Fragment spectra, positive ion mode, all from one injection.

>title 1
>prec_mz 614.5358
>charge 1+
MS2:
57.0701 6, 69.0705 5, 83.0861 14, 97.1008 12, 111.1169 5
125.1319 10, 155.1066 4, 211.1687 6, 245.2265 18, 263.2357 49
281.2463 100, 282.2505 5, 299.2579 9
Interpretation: Ion C36H72NO6+; neutral C36H68O6, RDBE 3; structure open.
Peak assignments: m/z 57.0701 C4H9+; m/z 69.0705 C5H9+; m/z 83.0861 C6H11+; m/z 97.1008 C7H13+; m/z 111.1169 C8H15+; m/z 125.1319 C9H17+; m/z 155.1066 C9H15O2+; m/z 211.1687 C13H23O2+; m/z 245.2265 C18H29+; m/z 263.2357 C18H31O+; m/z 281.2463 C18H33O2+; m/z 299.2579 C18H35O3+

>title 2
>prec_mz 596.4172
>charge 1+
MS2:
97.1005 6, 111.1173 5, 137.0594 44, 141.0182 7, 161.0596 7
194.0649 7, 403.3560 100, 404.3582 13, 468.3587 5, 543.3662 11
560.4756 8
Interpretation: Likely formula C33H54O8 ([M+NH4]+, ion C33H58NO8+). Estimated probability 0.91.
Peak assignments: m/z 97.1005 C7H13+; m/z 111.1173 C8H15+; m/z 137.0594 C8H9O2+; m/z 141.0182 C6H5O4+; m/z 161.0596 C10H9O2+; m/z 194.0649 C6H12NO6+; m/z 403.3560 C27H47O2+; m/z 543.3662 C33H51O6+

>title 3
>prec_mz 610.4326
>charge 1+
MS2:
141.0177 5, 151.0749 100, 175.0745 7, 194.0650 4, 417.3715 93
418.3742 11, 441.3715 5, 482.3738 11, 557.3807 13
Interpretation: Likely formula C34H56O8 ([M+NH4]+, ion C34H60NO8+). Likely class: Prenol lipids. Estimated probability 0.98.
Peak assignments: m/z 141.0177 C6H5O4+; m/z 151.0749 C9H11O2+; m/z 175.0745 C11H11O2+; m/z 194.0650 C6H12NO6+; m/z 417.3715 C28H49O2+; m/z 441.3715 C30H49O2+; m/z 482.3738 C32H50O3+•; m/z 557.3807 C34H53O6+
Chance of each structure for C34H56O8 [M+NH4]+: Cc1c(OC2OC(C(=O)O)C(O)C(O)C2O)cc2c(c1C)OC(C)(CCCC(C)CCCC(C)CCCC(C)C)CC2 (in silico), p=0.18; Cc1cc(OC2OC(C(=O)O)C(O)C(O)C2O)c(C)c2c1OC(C)(CCCC(C)CCCC(C)CCCC(C)C)CC2 (in silico), p=0.03; not listed, p=0.79

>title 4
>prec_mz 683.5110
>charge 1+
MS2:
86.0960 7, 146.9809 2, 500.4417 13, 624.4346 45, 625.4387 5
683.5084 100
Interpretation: Likely formula C36H73N2O6P ([M+Na]+, ion C36H73N2NaO6P+). Likely class: Sphingolipids. Estimated probability 0.94.
Peak assignments: m/z 86.0960 C5H12N+; m/z 146.9809 C2H5NaO4P+; m/z 500.4417 C31H59NNaO2+; m/z 624.4346 C33H64NNaO6P+; m/z 683.5084 C36H73N2NaO6P+ precursor

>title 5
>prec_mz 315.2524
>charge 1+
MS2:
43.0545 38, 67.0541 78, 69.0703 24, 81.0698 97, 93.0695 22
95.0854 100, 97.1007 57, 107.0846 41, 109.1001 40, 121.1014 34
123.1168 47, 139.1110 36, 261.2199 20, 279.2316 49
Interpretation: Likely formula C18H34O4 ([M+H]+, ion C18H35O4+). Likely class: Fatty Acyls. Estimated probability 0.79.
Peak assignments: m/z 43.0545 C3H7+; m/z 67.0541 C5H7+; m/z 69.0703 C5H9+; m/z 81.0698 C6H9+; m/z 93.0695 C7H9+; m/z 95.0854 C7H11+; m/z 97.1007 C7H13+; m/z 107.0846 C8H11+; m/z 109.1001 C8H13+; m/z 121.1014 C9H13+; m/z 123.1168 C9H15+; m/z 139.1110 C9H15O+; m/z 261.2199 C18H29O+; m/z 279.2316 C18H31O2+

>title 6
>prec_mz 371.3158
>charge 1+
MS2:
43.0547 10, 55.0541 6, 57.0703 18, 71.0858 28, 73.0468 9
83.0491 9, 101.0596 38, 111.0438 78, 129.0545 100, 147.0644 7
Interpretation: Level 2: Di(2-ethylhexyl) adipate | C22H42O4 | [M+H]+ | CCCCC(CC)COC(=O)CCCCC(=O)OCC(CC)CCCC.
Peak assignments: m/z 55.0541 C4H7+; m/z 57.0703 C4H9+ from *CCCC; m/z 71.0858 C5H11+; m/z 83.0491 C5H7O+; m/z 101.0596 C5H9O2+; m/z 111.0438 C6H7O2+; m/z 129.0545 C6H9O3+; m/z 147.0644 C6H11O4+

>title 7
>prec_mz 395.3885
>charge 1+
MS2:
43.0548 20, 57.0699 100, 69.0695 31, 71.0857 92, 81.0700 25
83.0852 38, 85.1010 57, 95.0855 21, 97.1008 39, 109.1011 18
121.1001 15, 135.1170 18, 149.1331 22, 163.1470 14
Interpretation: The ion is C26H51O2+. Likely class: Fatty Acyls. Estimated probability 0.99.
Peak assignments: m/z 43.0548 C3H7+; m/z 57.0699 C4H9+; m/z 69.0695 C5H9+; m/z 71.0857 C5H11+; m/z 81.0700 C6H9+; m/z 83.0852 C6H11+; m/z 85.1010 C6H13+; m/z 95.0855 C7H11+; m/z 97.1008 C7H13+; m/z 109.1011 C8H13+; m/z 121.1001 C9H13+; m/z 135.1170 C10H15+; m/z 163.1470 C12H19+

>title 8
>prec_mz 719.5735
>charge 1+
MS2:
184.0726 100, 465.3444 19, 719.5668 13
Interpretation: Likely formula C39H79N2O7P ([M+H]+, ion C39H80N2O7P+). Estimated probability 0.91.
Peak assignments: m/z 184.0726 C5H15NO4P+; m/z 465.3444 C23H50N2O5P+; m/z 719.5668 C39H80N2O7P+ precursor

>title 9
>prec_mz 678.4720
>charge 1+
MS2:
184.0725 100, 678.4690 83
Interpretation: The ion is C35H69NO9P+. Estimated probability 0.98.
Peak assignments: m/z 184.0725 C5H15NO4P+; m/z 678.4690 C35H69NO9P+ precursor

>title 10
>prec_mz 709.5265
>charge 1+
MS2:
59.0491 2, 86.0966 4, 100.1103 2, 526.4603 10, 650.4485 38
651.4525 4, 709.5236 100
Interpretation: [M+Na]+ of SM 33:2;O2, C38H75N2O6P. Estimated probability 0.96.
Peak assignments: m/z 59.0491 C3H7O+; m/z 86.0966 C5H12N+; m/z 650.4485 C35H66NNaO6P+; m/z 709.5236 C38H75N2NaO6P+ precursor

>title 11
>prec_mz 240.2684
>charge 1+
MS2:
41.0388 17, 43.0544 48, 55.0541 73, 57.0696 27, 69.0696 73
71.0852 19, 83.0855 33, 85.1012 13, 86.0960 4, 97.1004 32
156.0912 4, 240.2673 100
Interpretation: The ion is C16H34N+. Estimated probability 1.00.
Peak assignments: m/z 41.0388 C3H5+; m/z 43.0544 C3H7+; m/z 55.0541 C4H7+; m/z 57.0696 C4H9+; m/z 69.0696 C5H9+; m/z 71.0852 C5H11+; m/z 83.0855 C6H11+; m/z 85.1012 C6H13+; m/z 86.0960 C5H12N+; m/z 97.1004 C7H13+; m/z 240.2673 C16H34N+ precursor

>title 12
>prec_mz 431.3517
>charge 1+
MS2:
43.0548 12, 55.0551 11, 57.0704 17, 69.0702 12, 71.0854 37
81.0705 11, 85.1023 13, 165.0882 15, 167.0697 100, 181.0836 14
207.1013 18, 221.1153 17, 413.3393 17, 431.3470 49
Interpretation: The ion is C28H47O3+. Estimated probability 0.99.
Peak assignments: m/z 43.0548 C3H7+; m/z 55.0551 C4H7+; m/z 57.0704 C4H9+; m/z 69.0702 C5H9+; m/z 71.0854 C5H11+; m/z 81.0705 C6H9+; m/z 167.0697 C9H11O3+; m/z 207.1013 C12H15O3+; m/z 413.3393 C28H45O2+; m/z 431.3470 C28H47O3+ precursor

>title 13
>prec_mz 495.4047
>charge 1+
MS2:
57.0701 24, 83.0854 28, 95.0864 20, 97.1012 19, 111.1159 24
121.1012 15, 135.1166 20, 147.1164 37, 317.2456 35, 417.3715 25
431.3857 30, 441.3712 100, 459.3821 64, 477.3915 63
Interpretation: The ion is C30H55O5+. Estimated probability 0.94.
Peak assignments: m/z 57.0701 C4H9+; m/z 83.0854 C6H11+; m/z 97.1012 C7H13+; m/z 111.1159 C8H15+; m/z 121.1012 C9H13+; m/z 135.1166 C10H15+; m/z 147.1164 C11H15+; m/z 417.3715 C28H49O2+; m/z 431.3857 C29H51O2+; m/z 441.3712 C30H49O2+; m/z 459.3821 C30H51O3+; m/z 477.3915 C30H53O4+

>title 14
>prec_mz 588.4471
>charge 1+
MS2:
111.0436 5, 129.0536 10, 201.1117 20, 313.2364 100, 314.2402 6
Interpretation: Likely formula C32H58O8 ([M+NH4]+, ion C32H62NO8+). Estimated probability 0.95.
Peak assignments: m/z 111.0436 C6H7O2+; m/z 129.0536 C6H9O3+; m/z 201.1117 C10H17O4+; m/z 313.2364 C18H33O4+

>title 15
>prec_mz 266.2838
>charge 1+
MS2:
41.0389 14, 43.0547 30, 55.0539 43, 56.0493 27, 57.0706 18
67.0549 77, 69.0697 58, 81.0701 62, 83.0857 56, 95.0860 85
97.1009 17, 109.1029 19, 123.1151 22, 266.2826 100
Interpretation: The ion is C18H36N+. Estimated probability 1.00.
Peak assignments: m/z 41.0389 C3H5+; m/z 43.0547 C3H7+; m/z 55.0539 C4H7+; m/z 56.0493 C3H6N+; m/z 57.0706 C4H9+; m/z 67.0549 C5H7+; m/z 69.0697 C5H9+; m/z 81.0701 C6H9+; m/z 83.0857 C6H11+; m/z 95.0860 C7H11+; m/z 97.1009 C7H13+; m/z 266.2826 C18H36N+ precursor

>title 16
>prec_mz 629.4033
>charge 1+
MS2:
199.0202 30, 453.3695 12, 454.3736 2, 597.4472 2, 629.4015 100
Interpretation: Likely formula C35H58O8 ([M+Na]+, ion C35H58NaO8+). Estimated probability 0.90.
Peak assignments: m/z 199.0202 C6H8NaO6+; m/z 453.3695 C29H50NaO2+; m/z 629.4015 C35H58NaO8+ precursor
Chance of each structure for C35H58O8 [M+Na]+: Cc1c(C)c2c(c(C)c1OC1OC(C(=O)O)C(O)C(O)C1O)CCC(C)(CCCC(C)CCCC(C)CCCC(C)C)O2 (in silico), p=0.14; not listed, p=0.86

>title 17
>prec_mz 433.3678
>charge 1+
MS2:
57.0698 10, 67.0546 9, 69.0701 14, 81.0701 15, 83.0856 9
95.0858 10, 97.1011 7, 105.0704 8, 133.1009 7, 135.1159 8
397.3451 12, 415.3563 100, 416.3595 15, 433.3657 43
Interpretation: The ion is C28H49O3+. Estimated probability 0.99.
Peak assignments: m/z 57.0698 C4H9+; m/z 67.0546 C5H7+; m/z 69.0701 C5H9+; m/z 81.0701 C6H9+; m/z 83.0856 C6H11+; m/z 95.0858 C7H11+; m/z 97.1011 C7H13+; m/z 105.0704 C8H9+; m/z 133.1009 C10H13+; m/z 135.1159 C10H15+; m/z 397.3451 C28H45O+; m/z 415.3563 C28H47O2+; m/z 433.3657 C28H49O3+ precursor

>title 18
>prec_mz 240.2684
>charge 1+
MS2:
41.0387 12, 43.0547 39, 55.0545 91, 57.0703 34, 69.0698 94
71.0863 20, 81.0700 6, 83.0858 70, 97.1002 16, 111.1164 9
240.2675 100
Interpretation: The ion is C16H34N+. Estimated probability 1.00.
Peak assignments: m/z 41.0387 C3H5+; m/z 43.0547 C3H7+; m/z 55.0545 C4H7+; m/z 57.0703 C4H9+; m/z 69.0698 C5H9+; m/z 71.0863 C5H11+; m/z 81.0700 C6H9+; m/z 83.0858 C6H11+; m/z 97.1002 C7H13+; m/z 111.1164 C8H15+; m/z 240.2675 C16H34N+ precursor

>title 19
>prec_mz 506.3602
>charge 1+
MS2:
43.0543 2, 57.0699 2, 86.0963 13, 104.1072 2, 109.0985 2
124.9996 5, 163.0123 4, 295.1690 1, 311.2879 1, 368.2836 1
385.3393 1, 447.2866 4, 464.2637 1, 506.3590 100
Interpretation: The ion is C26H53NO6P+. Likely class: Glycerophospholipids. Estimated probability 1.00.
Peak assignments: m/z 43.0543 C3H7+; m/z 57.0699 C4H9+; m/z 86.0963 C5H12N+; m/z 104.1072 C5H14NO+; m/z 124.9996 C2H6O4P+; m/z 447.2866 C23H44O6P+; m/z 506.3590 C26H53NO6P+ precursor

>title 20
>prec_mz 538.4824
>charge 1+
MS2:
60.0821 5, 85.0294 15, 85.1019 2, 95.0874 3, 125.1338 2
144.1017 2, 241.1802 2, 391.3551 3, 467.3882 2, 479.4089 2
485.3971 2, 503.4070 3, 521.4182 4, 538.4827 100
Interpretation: Level 3: CAR 26:1 | C33H63NO4 | [M+H]+. Double-bond position and branching are not determined.
Peak assignments: m/z 85.1019 C6H13+; m/z 144.1017 C7H14NO2+; m/z 241.1802 C14H25O3+; m/z 391.3551 C26H47O2+; m/z 479.4089 C30H55O4+; m/z 538.4827 C33H64NO4+ precursor

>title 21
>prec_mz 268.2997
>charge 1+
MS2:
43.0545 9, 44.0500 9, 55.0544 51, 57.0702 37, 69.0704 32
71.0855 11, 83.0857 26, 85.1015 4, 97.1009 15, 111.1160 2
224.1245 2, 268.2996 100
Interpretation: The ion is C18H38N+. Likely class: Harmala alkaloids. Estimated probability 1.00.
Peak assignments: m/z 43.0545 C3H7+; m/z 44.0500 C2H6N+; m/z 55.0544 C4H7+; m/z 57.0702 C4H9+; m/z 69.0704 C5H9+; m/z 71.0855 C5H11+; m/z 83.0857 C6H11+; m/z 85.1015 C6H13+; m/z 97.1009 C7H13+; m/z 111.1160 C8H15+; m/z 268.2996 C18H38N+ precursor

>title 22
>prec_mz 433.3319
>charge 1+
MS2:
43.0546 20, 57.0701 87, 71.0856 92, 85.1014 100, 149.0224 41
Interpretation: The ion is C27H45O4+. Likely class: Benzene and substituted derivatives. Estimated probability 1.00.
Peak assignments: m/z 43.0546 C3H7+; m/z 57.0701 C4H9+; m/z 71.0856 C5H11+; m/z 85.1014 C6H13+; m/z 149.0224 C8H5O3+

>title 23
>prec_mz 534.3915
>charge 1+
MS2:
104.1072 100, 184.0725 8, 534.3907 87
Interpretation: The ion is C28H57NO6P+. Likely class: Glycerophospholipids. Estimated probability 0.99.
Peak assignments: m/z 104.1072 C5H14NO+; m/z 184.0725 C5H15NO4P+; m/z 534.3907 C28H57NO6P+ precursor

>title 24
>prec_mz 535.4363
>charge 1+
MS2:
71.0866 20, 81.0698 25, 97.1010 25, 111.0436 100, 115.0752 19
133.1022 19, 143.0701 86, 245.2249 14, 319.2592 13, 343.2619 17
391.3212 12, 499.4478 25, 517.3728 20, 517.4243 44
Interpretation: The ion is C33H59O5+. Estimated probability 0.94.
Peak assignments: m/z 81.0698 C6H9+; m/z 97.1010 C7H13+; m/z 111.0436 C6H7O2+; m/z 115.0752 C6H11O2+; m/z 143.0701 C7H11O3+; m/z 245.2249 C18H29+; m/z 391.3212 C25H43O3+; m/z 517.4243 C33H57O4+
Chance of each structure for C33H58O5 [M+H]+: CC(C)CCCC(C)C1CCC2C3CCC4CC(C)(OC5OC(C(C)O)C(O)C5O)CC4(C)C3CCC12C, p=0.10; not listed, p=0.90

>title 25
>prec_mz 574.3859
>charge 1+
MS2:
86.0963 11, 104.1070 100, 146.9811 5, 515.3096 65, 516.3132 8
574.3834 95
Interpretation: Likely formula C28H58NO7P ([M+Na]+, ion C28H58NNaO7P+). Likely class: Glycerophospholipids. Estimated probability 0.98.
Peak assignments: m/z 86.0963 C5H12N+; m/z 104.1070 C5H14NO+; m/z 146.9811 C2H5NaO4P+; m/z 515.3096 C25H49NaO7P+; m/z 574.3834 C28H58NNaO7P+ precursor

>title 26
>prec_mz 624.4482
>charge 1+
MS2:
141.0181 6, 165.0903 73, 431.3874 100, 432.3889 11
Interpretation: Likely formula C35H58O8 ([M+NH4]+, ion C35H62NO8+). Likely class: Prenol lipids. Estimated probability 0.98.
Peak assignments: m/z 141.0181 C6H5O4+; m/z 165.0903 C10H13O2+; m/z 431.3874 C29H51O2+
Chance of each structure for C35H58O8 [M+NH4]+: Cc1c(C)c2c(c(C)c1OC1OC(C(=O)O)C(O)C(O)C1O)CCC(C)(CCCC(C)CCCC(C)CCCC(C)C)O2 (in silico), p=0.21; not listed, p=0.79

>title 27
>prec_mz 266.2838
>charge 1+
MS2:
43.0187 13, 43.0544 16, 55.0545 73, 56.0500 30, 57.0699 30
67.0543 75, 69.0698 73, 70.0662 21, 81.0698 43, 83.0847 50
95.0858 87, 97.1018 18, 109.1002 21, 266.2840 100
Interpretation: The ion is C18H36N+. Estimated probability 1.00.
Peak assignments: m/z 43.0544 C3H7+; m/z 55.0545 C4H7+; m/z 56.0500 C3H6N+; m/z 57.0699 C4H9+; m/z 67.0543 C5H7+; m/z 69.0698 C5H9+; m/z 81.0698 C6H9+; m/z 83.0847 C6H11+; m/z 95.0858 C7H11+; m/z 97.1018 C7H13+; m/z 109.1002 C8H13+; m/z 266.2840 C18H36N+ precursor

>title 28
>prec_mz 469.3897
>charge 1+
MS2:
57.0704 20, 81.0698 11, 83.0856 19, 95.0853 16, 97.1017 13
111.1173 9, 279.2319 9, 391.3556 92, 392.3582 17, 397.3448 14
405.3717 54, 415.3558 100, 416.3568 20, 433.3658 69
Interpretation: C28H53O5+ fits the precursor and fragments; [M+H]+ of C28H52O5. Structure not assigned.
Peak assignments: m/z 57.0704 C4H9+; m/z 81.0698 C6H9+; m/z 83.0856 C6H11+; m/z 95.0853 C7H11+; m/z 97.1017 C7H13+; m/z 111.1173 C8H15+; m/z 279.2319 C18H31O2+; m/z 391.3556 C26H47O2+; m/z 397.3448 C28H45O+; m/z 405.3717 C27H49O2+; m/z 415.3558 C28H47O2+; m/z 433.3658 C28H49O3+

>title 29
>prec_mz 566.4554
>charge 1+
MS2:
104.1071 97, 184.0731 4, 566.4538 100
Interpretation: The ion is C30H65NO6P+. Likely class: Glycerophospholipids. Estimated probability 0.99.
Peak assignments: m/z 104.1071 C5H14NO+; m/z 184.0731 C5H15NO4P+; m/z 566.4538 C30H65NO6P+ precursor

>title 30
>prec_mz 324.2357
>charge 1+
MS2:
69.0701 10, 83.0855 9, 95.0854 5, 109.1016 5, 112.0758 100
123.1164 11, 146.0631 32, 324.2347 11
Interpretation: Tentative composition C19H34NOS+. Estimated probability 0.51.
Peak assignments: m/z 69.0701 C5H9+; m/z 83.0855 C6H11+; m/z 95.0854 C7H11+; m/z 109.1016 C8H13+; m/z 112.0758 C6H10NO+; m/z 123.1164 C9H15+; m/z 146.0631 C6H12NOS+; m/z 324.2347 C19H34NOS+ precursor

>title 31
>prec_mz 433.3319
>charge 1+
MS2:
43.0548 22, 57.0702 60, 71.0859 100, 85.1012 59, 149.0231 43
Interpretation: The ion is C27H45O4+. Estimated probability 1.00.
Peak assignments: m/z 43.0548 C3H7+; m/z 57.0702 C4H9+; m/z 71.0859 C5H11+; m/z 85.1012 C6H13+; m/z 149.0231 C8H5O3+

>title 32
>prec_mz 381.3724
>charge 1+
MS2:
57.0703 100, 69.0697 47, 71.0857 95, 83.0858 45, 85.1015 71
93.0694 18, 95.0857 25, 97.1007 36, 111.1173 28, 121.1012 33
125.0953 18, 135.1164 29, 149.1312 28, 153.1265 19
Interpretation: Likely formula C25H48O2 ([M+H]+, ion C25H49O2+). Estimated probability 0.72.
Peak assignments: m/z 57.0703 C4H9+; m/z 69.0697 C5H9+; m/z 71.0857 C5H11+; m/z 83.0858 C6H11+; m/z 85.1015 C6H13+; m/z 93.0694 C7H9+; m/z 95.0857 C7H11+; m/z 97.1007 C7H13+; m/z 111.1173 C8H15+; m/z 121.1012 C9H13+; m/z 125.0953 C8H13O+; m/z 135.1164 C10H15+; m/z 149.1312 C11H17+; m/z 153.1265 C10H17O+

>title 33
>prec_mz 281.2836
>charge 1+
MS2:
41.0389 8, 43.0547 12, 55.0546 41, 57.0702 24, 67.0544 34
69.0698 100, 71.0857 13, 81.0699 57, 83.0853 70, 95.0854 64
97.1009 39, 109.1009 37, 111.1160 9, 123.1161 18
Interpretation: The ion is C19H37O+. Estimated probability 1.00.
Peak assignments: m/z 41.0389 C3H5+; m/z 43.0547 C3H7+; m/z 55.0546 C4H7+; m/z 57.0702 C4H9+; m/z 67.0544 C5H7+; m/z 69.0698 C5H9+; m/z 71.0857 C5H11+; m/z 81.0699 C6H9+; m/z 83.0853 C6H11+; m/z 95.0854 C7H11+; m/z 97.1009 C7H13+; m/z 109.1009 C8H13+; m/z 111.1160 C8H15+; m/z 123.1161 C9H15+

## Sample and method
Organism or sample type: Homo sapiens
MS platform: 6545 Q-TOF LC/MS
Study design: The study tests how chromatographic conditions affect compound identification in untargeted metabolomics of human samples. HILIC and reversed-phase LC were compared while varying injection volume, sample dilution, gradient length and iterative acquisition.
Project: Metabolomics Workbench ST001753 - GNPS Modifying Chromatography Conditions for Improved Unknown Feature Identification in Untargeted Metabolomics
Tags: GNPS
